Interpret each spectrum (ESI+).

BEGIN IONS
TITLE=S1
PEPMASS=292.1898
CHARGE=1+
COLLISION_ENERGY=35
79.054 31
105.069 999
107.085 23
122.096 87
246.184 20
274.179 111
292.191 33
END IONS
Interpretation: Level 3: related to the [M+H]+ ion of 3-hydroxypentanoyl phenethylamine, CCC(O)CC(=O)NCCc1ccccc1, with +C4H6O (+70.0419 Da). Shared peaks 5, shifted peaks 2. Likely C17H25NO3, observed as [M+H]+. The formula is firmer than the structure. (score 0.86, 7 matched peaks). RT 2.0 min.
Peak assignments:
292.191: C17H26NO3+ precursor
274.179: C17H24NO2+ (loss of H2O)
122.096: C8H12N+ (loss of C9H14O3)
105.069: C8H9+ (loss of C9H17NO3)
79.054: C6H7+

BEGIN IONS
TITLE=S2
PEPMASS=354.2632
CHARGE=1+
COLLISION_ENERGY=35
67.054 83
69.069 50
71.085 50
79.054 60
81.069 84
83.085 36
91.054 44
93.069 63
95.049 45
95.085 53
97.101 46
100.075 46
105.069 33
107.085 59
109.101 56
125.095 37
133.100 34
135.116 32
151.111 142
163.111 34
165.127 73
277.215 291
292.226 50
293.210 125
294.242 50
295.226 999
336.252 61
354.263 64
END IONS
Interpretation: Ion formula C20H36NO4+; adduct and structure open. Confidence 0.99. RT 2.0 min.
Peak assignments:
354.263: C20H36NO4+ precursor
336.252: C20H34NO3+ (loss of H2O)
295.226: C18H31O3+ (loss of C2H5NO)
294.242: C18H32NO2+ (loss of C2H4O2)
293.210: C18H29O3+ (loss of C2H7NO)
292.226: C18H30NO2+ (loss of C2H6O2)
277.215: C18H29O2+ (loss of C2H7NO2)
165.127: C11H17O+ (loss of C9H19NO3)
151.111: C10H15O+
109.101: C8H13+
107.085: C8H11+
100.075: C5H10NO+
97.101: C7H13+
95.085: C7H11+
95.049: C6H7O+
93.069: C7H9+
91.054: C7H7+
81.069: C6H9+
79.054: C6H7+
71.085: C5H11+
69.069: C5H9+
67.054: C5H7+

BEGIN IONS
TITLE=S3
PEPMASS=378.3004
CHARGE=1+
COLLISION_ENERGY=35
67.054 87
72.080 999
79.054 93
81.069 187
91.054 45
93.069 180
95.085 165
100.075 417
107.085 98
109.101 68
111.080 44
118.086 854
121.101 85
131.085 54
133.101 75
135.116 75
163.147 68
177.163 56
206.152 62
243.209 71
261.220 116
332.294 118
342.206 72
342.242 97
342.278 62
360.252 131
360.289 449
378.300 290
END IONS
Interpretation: Ion formula C23H40NO3+; adduct and structure open. Class: Carboxylic acids and derivatives. Confidence 1.00. RT 2.0 min.
Peak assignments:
378.300: C23H40NO3+ precursor
360.289: C23H38NO2+ (loss of H2O)
342.278: C23H36NO+ (loss of 2 H2O)
332.294: C22H38NO+ (loss of CH2O2)
261.220: C18H29O+ (loss of C5H11NO2)
243.209: C18H27+ (loss of C5H13NO3)
206.152: C13H20NO+ (loss of C10H20O2)
177.163: C13H21+
163.147: C12H19+
135.116: C10H15+
133.101: C10H13+
131.085: C10H11+
121.101: C9H13+
118.086: C5H12NO2+
111.080: C7H11O+
109.101: C8H13+
107.085: C8H11+
100.075: C5H10NO+
95.085: C7H11+
93.069: C7H9+
91.054: C7H7+
81.069: C6H9+
79.054: C6H7+
72.080: C4H10N+
67.054: C5H7+

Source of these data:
Organism: Homo sapiens
Mass spectrometer: Obitrap ID-X Tribrid
Clinical group: deceased body donor
Time: 872 days post-mortem
Decomposition stage: Skeletonised
Material: tibial bone
Method: HILIC, positive ESI, metabolomics
Project: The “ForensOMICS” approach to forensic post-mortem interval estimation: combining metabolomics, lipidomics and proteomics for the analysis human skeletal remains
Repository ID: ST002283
